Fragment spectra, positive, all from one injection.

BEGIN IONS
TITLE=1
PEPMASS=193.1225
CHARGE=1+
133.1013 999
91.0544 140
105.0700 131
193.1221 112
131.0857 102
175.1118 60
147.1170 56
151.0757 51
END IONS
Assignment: The ion is C12H17O2+. Confidence 1.00. RT = 214 s.
Possible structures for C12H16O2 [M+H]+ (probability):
- CC(=O)OC1CC2CC1C1CC=CC21 (0.11)
- C=C(C)C1C=CC2(C)OC(=O)CC2C1 (0.06)
- something else (0.83)
Peak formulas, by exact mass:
- 193.1221 = C12H17O2+ precursor
- 175.1118 = C12H15O+ (loss of H2O)
- 151.0757 = C9H11O2+ (loss of C3H6)
- 147.1170 = C11H15+ (loss of CH2O2)
- 105.0700 = C8H9+ (loss of C4H8O2)
- 91.0544 = C7H7+

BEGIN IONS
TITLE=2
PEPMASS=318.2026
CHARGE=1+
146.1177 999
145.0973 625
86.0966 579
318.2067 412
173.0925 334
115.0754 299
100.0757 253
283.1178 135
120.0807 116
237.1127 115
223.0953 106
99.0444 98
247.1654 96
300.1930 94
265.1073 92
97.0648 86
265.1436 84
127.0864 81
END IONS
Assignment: C14H28N3O5+; most likely C14H27N3O5 as [M+H]+. No structure assigned. Likely class: Polypeptides. Confidence 0.92. RT = 215 s.
Peak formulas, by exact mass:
- 300.1930 = C14H26N3O4+ (loss of H2O)
- 247.1654 = C11H23N2O4+ (loss of C3H5NO)
- 173.0925 = C7H13N2O3+
- 146.1177 = C7H16NO2+
- 145.0973 = C6H13N2O2+
- 127.0864 = C6H11N2O+
- 120.0807 = C8H10N+
- 115.0754 = C6H11O2+
- 100.0757 = C5H10NO+
- 99.0444 = C5H7O2+
- 97.0648 = C6H9O+
- 86.0966 = C5H12N+

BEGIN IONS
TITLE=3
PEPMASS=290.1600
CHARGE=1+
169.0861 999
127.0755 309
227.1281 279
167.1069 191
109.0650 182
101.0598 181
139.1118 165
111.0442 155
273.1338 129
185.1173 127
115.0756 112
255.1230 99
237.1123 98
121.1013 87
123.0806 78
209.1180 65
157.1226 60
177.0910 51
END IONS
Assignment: The ion is C13H24NO6+. Confidence 0.99. RT = 215 s.
Peak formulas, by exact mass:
- 273.1338 = C13H21O6+ (loss of NH3)
- 255.1230 = C13H19O5+ (loss of H2O + NH3)
- 237.1123 = C13H17O4+ (loss of 2 H2O + NH3)
- 227.1281 = C12H19O4+ (loss of CH5NO2)
- 209.1180 = C12H17O3+ (loss of CH7NO3)
- 185.1173 = C10H17O3+
- 177.0910 = C11H13O2+
- 169.0861 = C9H13O3+
- 167.1069 = C10H15O2+
- 157.1226 = C9H17O2+
- 139.1118 = C9H15O+
- 127.0755 = C7H11O2+
- 115.0756 = C6H11O2+
- 111.0442 = C6H7O2+
- 109.0650 = C7H9O+
- 101.0598 = C5H9O2+

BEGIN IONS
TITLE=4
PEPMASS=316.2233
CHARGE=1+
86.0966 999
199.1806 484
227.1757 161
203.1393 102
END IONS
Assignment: C15H30N3O4+; most likely C15H29N3O4 as [M+H]+. No structure assigned. Likely class: Polypeptides. Confidence 1.00. RT = 218 s.
Possible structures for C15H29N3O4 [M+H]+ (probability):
- Ile-Ile-Ala, CCC(C)C(N)C(=O)NC(C(=O)NC(C)C(=O)O)C(C)CC (0.09)
- Leu-Leu-Ala, CC(C)CC(N)C(=O)NC(CC(C)C)C(=O)NC(C)C(=O)O (0.06)
- Ile-Leu-Ala, CCC(C)C(N)C(=O)NC(CC(C)C)C(=O)NC(C)C(=O)O (0.06)
- Leu-Ile-Ala, CCC(C)C(NC(=O)C(N)CC(C)C)C(=O)NC(C)C(=O)O (0.05)
- something else (0.74)
Peak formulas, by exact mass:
- 227.1757 = C12H23N2O2+ (loss of C3H7NO2)
- 203.1393 = C9H19N2O3+
- 199.1806 = C11H23N2O+
- 86.0966 = C5H12N+

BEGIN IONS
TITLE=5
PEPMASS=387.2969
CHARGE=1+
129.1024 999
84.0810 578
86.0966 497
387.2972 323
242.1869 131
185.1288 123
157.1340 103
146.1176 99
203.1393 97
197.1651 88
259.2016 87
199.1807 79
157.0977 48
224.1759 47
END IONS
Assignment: C19H39N4O4+; most likely C19H38N4O4 as [M+H]+. No structure assigned. Likely class: Polypeptides. Confidence 0.97. RT = 218 s.
Peak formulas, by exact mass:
- 387.2972 = C19H39N4O4+ precursor
- 259.2016 = C13H27N2O3+
- 242.1869 = C12H24N3O2+
- 224.1759 = C12H22N3O+
- 203.1393 = C9H19N2O3+
- 199.1807 = C11H23N2O+
- 197.1651 = C11H21N2O+
- 185.1288 = C9H17N2O2+
- 157.1340 = C8H17N2O+
- 157.0977 = C7H13N2O2+
- 146.1176 = C7H16NO2+
- 129.1024 = C6H13N2O+
- 86.0966 = C5H12N+
- 84.0810 = C5H10N+

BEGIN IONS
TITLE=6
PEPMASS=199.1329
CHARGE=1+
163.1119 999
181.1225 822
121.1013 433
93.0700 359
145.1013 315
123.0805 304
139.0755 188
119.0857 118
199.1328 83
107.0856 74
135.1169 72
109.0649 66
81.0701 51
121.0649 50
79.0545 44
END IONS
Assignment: C11H19O3+; most likely C11H18O3 as [M+H]+. No structure assigned. Confidence 0.88. RT = 219 s.
Peak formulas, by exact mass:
- 199.1328 = C11H19O3+ precursor
- 181.1225 = C11H17O2+ (loss of H2O)
- 163.1119 = C11H15O+ (loss of 2 H2O)
- 145.1013 = C11H13+ (loss of 3 H2O)
- 139.0755 = C8H11O2+ (loss of C3H8O)
- 135.1169 = C10H15+ (loss of CH2O2 + H2O)
- 121.0649 = C8H9O+ (loss of C3H10O2)
- 119.0857 = C9H11+ (loss of C2H8O3)
- 109.0649 = C7H9O+ (loss of C4H10O2)
- 107.0856 = C8H11+ (loss of C3H8O3)
- 93.0700 = C7H9+
- 81.0701 = C6H9+
- 79.0545 = C6H7+

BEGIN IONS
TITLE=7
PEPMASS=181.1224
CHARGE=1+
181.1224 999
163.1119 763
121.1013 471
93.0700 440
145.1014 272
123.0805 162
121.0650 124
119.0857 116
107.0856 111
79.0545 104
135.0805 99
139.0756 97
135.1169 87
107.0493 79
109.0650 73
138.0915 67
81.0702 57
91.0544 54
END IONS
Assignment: The ion is C11H17O2+. Confidence 1.00. Co-elutes with scan 6, which gives this ion as a fragment: possibly formed in the source. RT = 219 s.
Peak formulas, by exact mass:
- 181.1224 = C11H17O2+ precursor
- 163.1119 = C11H15O+ (loss of H2O)
- 145.1014 = C11H13+ (loss of 2 H2O)
- 139.0756 = C8H11O2+ (loss of C3H6)
- 135.1169 = C10H15+ (loss of CH2O2)
- 135.0805 = C9H11O+ (loss of C2H6O)
- 121.0650 = C8H9O+ (loss of C3H8O)
- 119.0857 = C9H11+ (loss of C2H6O2)
- 109.0650 = C7H9O+ (loss of C4H8O)
- 107.0856 = C8H11+ (loss of C3H6O2)
- 107.0493 = C7H7O+ (loss of C4H10O)
- 93.0700 = C7H9+ (loss of C4H8O2)
- 91.0544 = C7H7+ (loss of C4H10O2)
- 81.0702 = C6H9+
- 79.0545 = C6H7+

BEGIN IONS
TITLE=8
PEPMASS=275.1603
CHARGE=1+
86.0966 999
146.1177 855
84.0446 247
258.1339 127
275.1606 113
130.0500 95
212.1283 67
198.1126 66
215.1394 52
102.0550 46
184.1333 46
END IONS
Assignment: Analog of gamma-Glutamylleucine (CC(C)CC(NC(=O)CCC(N)C(=O)O)C(=O)O); mass difference +14.0157, +CH2. (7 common, 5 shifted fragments) Formula C12H22N2O5, [M+H]+. Probably one more CH2 (methylated form or homolog); the site is not known. RT = 219 s.
Peak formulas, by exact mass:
- 275.1606 = C12H23N2O5+ precursor
- 258.1339 = C12H20NO5+ (loss of NH3)
- 212.1283 = C11H18NO3+ (loss of CH5NO2)
- 198.1126 = C10H16NO3+ (loss of C2H7NO2)
- 184.1333 = C10H18NO2+ (loss of C2H5NO3)
- 146.1177 = C7H16NO2+
- 130.0500 = C5H8NO3+
- 102.0550 = C4H8NO2+
- 86.0966 = C5H12N+
- 84.0446 = C4H6NO+

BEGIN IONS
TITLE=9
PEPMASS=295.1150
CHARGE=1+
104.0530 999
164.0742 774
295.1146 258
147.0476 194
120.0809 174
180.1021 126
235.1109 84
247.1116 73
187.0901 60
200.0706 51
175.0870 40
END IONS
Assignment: C11H23N2O3S2+; most likely C11H22N2O3S2 as [M+H]+. No structure assigned. Likely class: Carboxylic acids and derivatives. Confidence 0.97. RT = 220 s.
Possible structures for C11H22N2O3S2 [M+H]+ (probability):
- COC(=O)C(CCSC)NC(=O)C(N)CCSC (in silico) (0.19)
- something else (0.81)
Peak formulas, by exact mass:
- 295.1146 = C11H23N2O3S2+ precursor
- 247.1116 = C10H19N2O3S+ (loss of CH4S)
- 235.1109 = C9H19N2O3S+ (loss of C2H4S)
- 187.0901 = C8H15N2OS+
- 180.1021 = C10H14NO2+
- 164.0742 = C6H14NO2S+
- 147.0476 = C6H11O2S+
- 120.0809 = C8H10N+
- 104.0530 = C4H10NS+

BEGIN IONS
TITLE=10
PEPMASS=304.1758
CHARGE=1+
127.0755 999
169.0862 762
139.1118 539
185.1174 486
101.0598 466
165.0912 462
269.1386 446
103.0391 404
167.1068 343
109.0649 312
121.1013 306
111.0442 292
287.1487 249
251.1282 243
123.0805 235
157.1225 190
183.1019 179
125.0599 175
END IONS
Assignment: C14H26NO6+; most likely C14H22O6 as [M+NH4]+. No structure assigned. Confidence 0.99. RT = 220 s.
Peak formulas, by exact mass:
- 287.1487 = C14H23O6+ (loss of NH3)
- 269.1386 = C14H21O5+ (loss of H2O + NH3)
- 251.1282 = C14H19O4+ (loss of 2 H2O + NH3)
- 185.1174 = C10H17O3+
- 183.1019 = C10H15O3+
- 169.0862 = C9H13O3+
- 167.1068 = C10H15O2+
- 165.0912 = C10H13O2+
- 157.1225 = C9H17O2+
- 139.1118 = C9H15O+
- 127.0755 = C7H11O2+
- 125.0599 = C7H9O2+
- 111.0442 = C6H7O2+
- 109.0649 = C7H9O+
- 103.0391 = C4H7O3+
- 101.0598 = C5H9O2+

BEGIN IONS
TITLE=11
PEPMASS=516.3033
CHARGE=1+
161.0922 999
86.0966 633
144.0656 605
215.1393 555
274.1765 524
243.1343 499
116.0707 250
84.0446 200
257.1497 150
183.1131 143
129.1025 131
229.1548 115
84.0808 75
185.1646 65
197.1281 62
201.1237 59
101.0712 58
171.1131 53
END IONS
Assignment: C23H42N5O8+; most likely C23H41N5O8 as [M+H]+. No structure assigned. Confidence 0.97. RT = 221 s.
Peak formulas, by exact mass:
- 274.1765 = C12H24N3O4+
- 257.1497 = C12H21N2O4+
- 243.1343 = C11H19N2O4+
- 229.1548 = C11H21N2O3+
- 215.1393 = C10H19N2O3+
- 201.1237 = C9H17N2O3+
- 197.1281 = C10H17N2O2+
- 185.1646 = C10H21N2O+
- 183.1131 = C9H15N2O2+
- 171.1131 = C8H15N2O2+
- 161.0922 = C6H13N2O3+
- 144.0656 = C6H10NO3+
- 129.1025 = C6H13N2O+
- 116.0707 = C5H10NO2+
- 101.0712 = C4H9N2O+
- 86.0966 = C5H12N+
- 84.0808 = C5H10N+
- 84.0446 = C4H6NO+

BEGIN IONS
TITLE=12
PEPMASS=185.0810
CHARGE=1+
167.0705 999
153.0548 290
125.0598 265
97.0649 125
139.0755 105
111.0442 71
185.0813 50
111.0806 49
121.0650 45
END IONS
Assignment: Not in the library, but it fragments like 3-(4-methoxy-6-oxopyran-2-yl)butanoic acid (COc1cc(C(C)CC(=O)O)oc(=O)c1) offset by -27.9949 = -CO. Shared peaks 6, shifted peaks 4. Likely C9H12O4, observed as [M+H]+. The formula is firmer than the structure. RT = 222 s.
Peak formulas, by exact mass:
- 185.0813 = C9H13O4+ precursor
- 167.0705 = C9H11O3+ (loss of H2O)
- 153.0548 = C8H9O3+ (loss of CH4O)
- 139.0755 = C8H11O2+ (loss of CH2O2)
- 125.0598 = C7H9O2+ (loss of C2H4O2)
- 111.0806 = C7H11O+ (loss of C2H2O3)
- 111.0442 = C6H7O2+ (loss of C3H6O2)
- 97.0649 = C6H9O+ (loss of C3H4O3)

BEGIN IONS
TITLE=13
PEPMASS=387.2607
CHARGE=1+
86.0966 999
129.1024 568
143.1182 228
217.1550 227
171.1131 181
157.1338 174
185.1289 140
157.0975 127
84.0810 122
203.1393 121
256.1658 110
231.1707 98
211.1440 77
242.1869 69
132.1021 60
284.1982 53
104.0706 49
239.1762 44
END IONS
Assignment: C18H35N4O5+; most likely C18H34N4O5 as [M+H]+. No structure assigned. Confidence 0.92. RT = 224 s.
Peak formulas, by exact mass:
- 256.1658 = C12H22N3O3+
- 242.1869 = C12H24N3O2+
- 239.1762 = C13H23N2O2+
- 231.1707 = C11H23N2O3+
- 217.1550 = C10H21N2O3+
- 211.1440 = C11H19N2O2+
- 203.1393 = C9H19N2O3+
- 185.1289 = C9H17N2O2+
- 171.1131 = C8H15N2O2+
- 157.1338 = C8H17N2O+
- 157.0975 = C7H13N2O2+
- 143.1182 = C7H15N2O+
- 132.1021 = C6H14NO2+
- 129.1024 = C6H13N2O+
- 104.0706 = C4H10NO2+
- 86.0966 = C5H12N+
- 84.0810 = C5H10N+

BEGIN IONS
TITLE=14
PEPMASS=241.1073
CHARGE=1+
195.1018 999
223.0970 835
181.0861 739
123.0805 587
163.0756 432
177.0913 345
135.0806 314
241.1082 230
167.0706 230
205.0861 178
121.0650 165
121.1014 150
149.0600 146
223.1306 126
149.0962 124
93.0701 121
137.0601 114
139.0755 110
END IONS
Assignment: C12H17O5+; most likely C12H16O5 as [M+H]+. No structure assigned. Confidence 0.80. RT = 224 s.
Peak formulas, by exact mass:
- 241.1082 = C12H17O5+ precursor
- 223.0970 = C12H15O4+ (loss of H2O)
- 205.0861 = C12H13O3+ (loss of 2 H2O)
- 195.1018 = C11H15O3+ (loss of CH2O2)
- 181.0861 = C10H13O3+ (loss of C2H4O2)
- 177.0913 = C11H13O2+ (loss of CH2O2 + H2O)
- 167.0706 = C9H11O3+ (loss of C3H6O2)
- 163.0756 = C10H11O2+ (loss of C2H6O3)
- 149.0962 = C10H13O+ (loss of C2H4O4)
- 149.0600 = C9H9O2+ (loss of C3H8O3)
- 139.0755 = C8H11O2+
- 137.0601 = C8H9O2+
- 135.0806 = C9H11O+
- 121.0650 = C8H9O+
- 93.0701 = C7H9+

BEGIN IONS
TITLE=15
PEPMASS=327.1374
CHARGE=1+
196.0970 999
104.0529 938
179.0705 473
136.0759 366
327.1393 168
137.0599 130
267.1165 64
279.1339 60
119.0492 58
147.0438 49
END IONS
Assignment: C15H23N2O4S+; most likely C15H22N2O4S as [M+H]+. No structure assigned. Likely class: Carboxylic acids and derivatives. Confidence 0.99. RT = 225 s.
Possible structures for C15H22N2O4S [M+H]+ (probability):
- COC(=O)C(Cc1ccc(O)cc1)NC(=O)C(N)CCSC (in silico) (0.18)
- something else (0.82)
Peak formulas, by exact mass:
- 327.1393 = C15H23N2O4S+ precursor
- 279.1339 = C14H19N2O4+ (loss of CH4S)
- 267.1165 = C13H19N2O2S+ (loss of C2H4O2)
- 196.0970 = C10H14NO3+
- 179.0705 = C10H11O3+
- 147.0438 = C9H7O2+
- 137.0599 = C8H9O2+
- 136.0759 = C8H10NO+
- 119.0492 = C8H7O+
- 104.0529 = C4H10NS+

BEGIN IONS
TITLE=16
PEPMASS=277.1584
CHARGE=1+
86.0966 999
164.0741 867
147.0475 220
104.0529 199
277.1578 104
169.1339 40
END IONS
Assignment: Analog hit: Leu-met | CSCCC(NC(=O)C(N)CC(C)C)C(=O)O | [M+H]+ | delta +14.0157 | +CH2. 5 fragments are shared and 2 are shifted. Formula C12H24N2O3S, [M+H]+. Most simply one more CH2 (methylated form or homolog), position undetermined. The scaffold is a hypothesis. RT = 225 s.
Peak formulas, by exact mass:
- 277.1578 = C12H25N2O3S+ precursor
- 169.1339 = C9H17N2O+
- 164.0741 = C6H14NO2S+
- 147.0475 = C6H11O2S+
- 104.0529 = C4H10NS+
- 86.0966 = C5H12N+

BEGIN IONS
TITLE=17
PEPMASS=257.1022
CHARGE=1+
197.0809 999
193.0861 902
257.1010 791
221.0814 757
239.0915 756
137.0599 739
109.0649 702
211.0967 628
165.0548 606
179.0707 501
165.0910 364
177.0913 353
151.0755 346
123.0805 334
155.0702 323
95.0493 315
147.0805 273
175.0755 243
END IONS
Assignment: C12H17O6+; most likely C12H16O6 as [M+H]+. No structure assigned. Confidence 0.86. RT = 226 s.
Possible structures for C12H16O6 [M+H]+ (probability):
- COC(=O)C12C(O)C(=O)CC(OC1C(C)=O)C2C (0.06)
- Massarilactone F, COC1(C)OC(=O)C23C(O)C(=O)CC(OC12)C3C (0.06)
- something else (0.88)
Peak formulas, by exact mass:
- 257.1010 = C12H17O6+ precursor
- 239.0915 = C12H15O5+ (loss of H2O)
- 221.0814 = C12H13O4+ (loss of 2 H2O)
- 211.0967 = C11H15O4+ (loss of CH2O2)
- 197.0809 = C10H13O4+ (loss of C2H4O2)
- 193.0861 = C11H13O3+ (loss of CH2O2 + H2O)
- 179.0707 = C10H11O3+ (loss of C2H6O3)
- 177.0913 = C11H13O2+ (loss of CH4O4)
- 175.0755 = C11H11O2+ (loss of CH6O4)
- 165.0910 = C10H13O2+ (loss of C2H4O4)
- 165.0548 = C9H9O3+ (loss of C3H8O3)
- 155.0702 = C8H11O3+
- 151.0755 = C9H11O2+
- 147.0805 = C10H11O+
- 137.0599 = C8H9O2+
- 109.0649 = C7H9O+
- 95.0493 = C6H7O+

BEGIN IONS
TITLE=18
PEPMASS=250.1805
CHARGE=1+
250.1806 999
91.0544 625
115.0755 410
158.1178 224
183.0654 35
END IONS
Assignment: C15H24NO2+; most likely C15H24NO2 as [M]+. No structure assigned. Confidence 0.75. RT = 226 s.
Possible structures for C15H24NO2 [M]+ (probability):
- COC(=O)CCCC[N+](C)(C)Cc1ccccc1 (in silico) (0.08)
- C[N+](C)(CCCCCC(=O)O)Cc1ccccc1 (in silico) (0.03)
- benzyl-dimethyl-(3-propanoyloxypropyl)azanium, CCC(=O)OCCC[N+](C)(C)Cc1ccccc1 (0.03)
- something else (0.86)
Peak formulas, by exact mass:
- 250.1806 = C15H24NO2+ precursor
- 158.1178 = C8H16NO2+ (loss of C7H8)
- 115.0755 = C6H11O2+
- 91.0544 = C7H7+

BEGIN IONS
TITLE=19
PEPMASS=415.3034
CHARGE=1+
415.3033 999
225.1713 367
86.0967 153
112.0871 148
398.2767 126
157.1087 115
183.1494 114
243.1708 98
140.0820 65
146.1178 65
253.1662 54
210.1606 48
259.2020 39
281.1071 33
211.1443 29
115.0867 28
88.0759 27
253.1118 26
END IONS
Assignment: C19H39N6O4+; most likely C19H38N6O4 as [M+H]+. No structure assigned. Likely class: Polypeptides. Confidence 0.97. RT = 226 s.
Peak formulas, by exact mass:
- 415.3033 = C19H39N6O4+ precursor
- 398.2767 = C19H36N5O4+ (loss of NH3)
- 259.2020 = C13H27N2O3+
- 253.1662 = C12H21N4O2+
- 243.1708 = C12H23N2O3+
- 225.1713 = C11H21N4O+
- 211.1443 = C11H19N2O2+
- 210.1606 = C11H20N3O+
- 183.1494 = C10H19N2O+
- 157.1087 = C6H13N4O+
- 146.1178 = C7H16NO2+
- 140.0820 = C6H10N3O+
- 115.0867 = C5H11N2O+
- 112.0871 = C5H10N3+
- 88.0759 = C4H10NO+
- 86.0967 = C5H12N+

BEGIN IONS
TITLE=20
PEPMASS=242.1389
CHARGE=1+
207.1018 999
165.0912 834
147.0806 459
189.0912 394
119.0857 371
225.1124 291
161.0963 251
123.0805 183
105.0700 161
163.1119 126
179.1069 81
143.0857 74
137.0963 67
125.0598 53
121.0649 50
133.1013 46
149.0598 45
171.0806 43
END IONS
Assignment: C12H20NO4+; most likely C12H16O4 as [M+NH4]+. No structure assigned. Confidence 0.96. RT = 232 s.
Peak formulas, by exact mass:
- 225.1124 = C12H17O4+ (loss of NH3)
- 207.1018 = C12H15O3+ (loss of H2O + NH3)
- 189.0912 = C12H13O2+ (loss of 2 H2O + NH3)
- 179.1069 = C11H15O2+ (loss of CH5NO2)
- 171.0806 = C12H11O+ (loss of H9NO3)
- 165.0912 = C10H13O2+ (loss of C2H7NO2)
- 163.1119 = C11H15O+ (loss of CH5NO3)
- 161.0963 = C11H13O+ (loss of CH7NO3)
- 149.0598 = C9H9O2+ (loss of C3H11NO2)
- 147.0806 = C10H11O+ (loss of C2H9NO3)
- 143.0857 = C11H11+ (loss of CH9NO4)
- 137.0963 = C9H13O+
- 125.0598 = C7H9O2+
- 121.0649 = C8H9O+
- 119.0857 = C9H11+
- 105.0700 = C8H9+

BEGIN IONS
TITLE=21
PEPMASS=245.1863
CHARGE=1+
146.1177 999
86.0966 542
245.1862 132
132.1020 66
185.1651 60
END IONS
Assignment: C12H25N2O3+; most likely C12H24N2O3 as [M+H]+. No structure assigned. Likely class: Carboxylic acids and derivatives. Confidence 0.99. RT = 234 s.
Possible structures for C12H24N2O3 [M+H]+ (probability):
- COC(=O)C(CC(C)C)NC(=O)C(N)C(C)C (0.12)
- something else (0.88)
Peak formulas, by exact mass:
- 245.1862 = C12H25N2O3+ precursor
- 185.1651 = C10H21N2O+ (loss of C2H4O2)
- 146.1177 = C7H16NO2+ (loss of C5H9NO)
- 132.1020 = C6H14NO2+
- 86.0966 = C5H12N+

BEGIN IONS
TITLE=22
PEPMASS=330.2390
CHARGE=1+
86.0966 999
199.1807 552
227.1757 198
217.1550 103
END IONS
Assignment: C16H32N3O4+; most likely C16H31N3O4 as [M+H]+. No structure assigned. Confidence 0.98. RT = 236 s.
Peak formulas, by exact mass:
- 227.1757 = C12H23N2O2+
- 217.1550 = C10H21N2O3+
- 199.1807 = C11H23N2O+
- 86.0966 = C5H12N+

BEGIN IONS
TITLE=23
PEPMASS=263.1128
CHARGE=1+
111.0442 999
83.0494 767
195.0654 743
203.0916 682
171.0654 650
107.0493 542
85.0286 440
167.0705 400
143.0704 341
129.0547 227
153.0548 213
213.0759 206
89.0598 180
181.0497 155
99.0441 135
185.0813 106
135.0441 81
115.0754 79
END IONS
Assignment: C11H19O7+; most likely C11H18O7 as [M+H]+. No structure assigned. Confidence 0.96. RT = 236 s.
Peak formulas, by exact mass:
- 213.0759 = C10H13O5+ (loss of CH6O2)
- 203.0916 = C9H15O5+ (loss of C2H4O2)
- 195.0654 = C10H11O4+ (loss of CH8O3)
- 185.0813 = C9H13O4+ (loss of C2H6O3)
- 181.0497 = C9H9O4+ (loss of C2H10O3)
- 171.0654 = C8H11O4+ (loss of C3H8O3)
- 167.0705 = C9H11O3+ (loss of C2H8O4)
- 153.0548 = C8H9O3+
- 143.0704 = C7H11O3+
- 135.0441 = C8H7O2+
- 129.0547 = C6H9O3+
- 115.0754 = C6H11O2+
- 111.0442 = C6H7O2+
- 107.0493 = C7H7O+
- 99.0441 = C5H7O2+
- 89.0598 = C4H9O2+
- 85.0286 = C4H5O2+
- 83.0494 = C5H7O+

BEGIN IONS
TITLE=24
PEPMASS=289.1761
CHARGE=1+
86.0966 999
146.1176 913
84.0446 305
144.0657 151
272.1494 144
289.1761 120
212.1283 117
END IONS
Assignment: C13H25N2O5+; most likely C13H24N2O5 as [M+H]+. No structure assigned. Likely class: Carboxylic acids and derivatives. Confidence 1.00. RT = 237 s.
Possible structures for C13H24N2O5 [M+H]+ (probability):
- COC(=O)C(N)CCC(=O)NC(CC(C)C)C(=O)OC (in silico) (0.13)
- something else (0.87)
Peak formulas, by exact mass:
- 289.1761 = C13H25N2O5+ precursor
- 272.1494 = C13H22NO5+ (loss of NH3)
- 212.1283 = C11H18NO3+ (loss of C2H7NO2)
- 146.1176 = C7H16NO2+
- 144.0657 = C6H10NO3+
- 86.0966 = C5H12N+
- 84.0446 = C4H6NO+

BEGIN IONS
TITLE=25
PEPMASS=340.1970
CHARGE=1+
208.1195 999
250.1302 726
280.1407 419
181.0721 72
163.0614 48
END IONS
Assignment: Not annotated. RT = 237 s

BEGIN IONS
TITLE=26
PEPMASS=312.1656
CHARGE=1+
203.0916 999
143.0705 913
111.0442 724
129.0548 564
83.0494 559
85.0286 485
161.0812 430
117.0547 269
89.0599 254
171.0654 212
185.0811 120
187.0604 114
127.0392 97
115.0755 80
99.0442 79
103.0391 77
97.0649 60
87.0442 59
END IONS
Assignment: C12H26NO8+; most likely C12H22O8 as [M+NH4]+. No structure assigned. Confidence 1.00. RT = 237 s.
Peak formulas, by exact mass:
- 203.0916 = C9H15O5+
- 185.0811 = C9H13O4+
- 171.0654 = C8H11O4+
- 161.0812 = C7H13O4+
- 143.0705 = C7H11O3+
- 129.0548 = C6H9O3+
- 127.0392 = C6H7O3+
- 117.0547 = C5H9O3+
- 115.0755 = C6H11O2+
- 111.0442 = C6H7O2+
- 103.0391 = C4H7O3+
- 99.0442 = C5H7O2+
- 97.0649 = C6H9O+
- 89.0599 = C4H9O2+
- 87.0442 = C4H7O2+
- 85.0286 = C4H5O2+
- 83.0494 = C5H7O+

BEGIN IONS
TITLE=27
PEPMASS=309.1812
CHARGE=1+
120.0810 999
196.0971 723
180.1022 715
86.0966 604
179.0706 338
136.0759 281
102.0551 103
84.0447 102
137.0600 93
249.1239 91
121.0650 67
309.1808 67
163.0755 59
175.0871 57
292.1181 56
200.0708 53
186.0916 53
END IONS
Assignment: C16H25N2O4+; most likely C16H24N2O4 as [M+H]+. No structure assigned. Likely class: Carboxylic acids and derivatives. Confidence 0.93. RT = 239 s.
Possible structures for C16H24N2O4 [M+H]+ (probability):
- COC(=O)C(Cc1ccc(O)cc1)NC(=O)C(N)CC(C)C (0.30)
- something else (0.70)
Peak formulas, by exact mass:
- 309.1808 = C16H25N2O4+ precursor
- 249.1239 = C13H17N2O3+ (loss of C3H8O)
- 196.0971 = C10H14NO3+
- 180.1022 = C10H14NO2+
- 179.0706 = C10H11O3+
- 175.0871 = C10H11N2O+
- 163.0755 = C10H11O2+
- 137.0600 = C8H9O2+
- 136.0759 = C8H10NO+
- 121.0650 = C8H9O+
- 120.0810 = C8H10N+
- 102.0551 = C4H8NO2+
- 86.0966 = C5H12N+
- 84.0447 = C4H6NO+

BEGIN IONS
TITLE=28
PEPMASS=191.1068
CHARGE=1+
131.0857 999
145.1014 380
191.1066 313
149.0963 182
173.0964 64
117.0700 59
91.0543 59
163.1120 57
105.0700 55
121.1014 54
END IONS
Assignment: The ion is C12H15O2+. Confidence 1.00. RT = 240 s.
Peak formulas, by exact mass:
- 191.1066 = C12H15O2+ precursor
- 173.0964 = C12H13O+ (loss of H2O)
- 163.1120 = C11H15O+ (loss of CO)
- 149.0963 = C10H13O+ (loss of C2H2O)
- 145.1014 = C11H13+ (loss of CH2O2)
- 117.0700 = C9H9+ (loss of C3H6O2)
- 105.0700 = C8H9+ (loss of C4H6O2)
- 91.0543 = C7H7+

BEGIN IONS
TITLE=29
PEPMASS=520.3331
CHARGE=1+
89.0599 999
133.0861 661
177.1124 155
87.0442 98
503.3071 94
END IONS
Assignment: Neutral formula C22H46O12 ([M+NH4]+); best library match undecaethylene glycol, SMILES OCCOCCOCCOCCOCCOCCOCCOCCOCCOCCOCCO. A positional isomer or stereoisomer could give the same spectrum. Belongs to Organic oxygen compounds > Organooxygen compounds. RT = 241 s.
Peak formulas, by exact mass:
- 503.3071 = C22H47O12+ (loss of NH3)
- 177.1124 = C8H17O4+ from *CCOCCOCCOCCO
- 89.0599 = C4H9O2+ from *CCOCCO
- 87.0442 = C4H7O2+

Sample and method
Organism: Pseudo-nitzschia cuspidata
MS platform: Q Exactive
Study design: Cultures of the diatom Pseudo-nitzschia cuspidata treated with jasmonic acid were analysed by LC-MS on a Q Exactive, alongside domoic acid and related standards, blanks and QC runs.
Method: Q Exactive
Treatment: jasmonic acid
Data set: 220420 PcuspJA EnvMetabOrbi
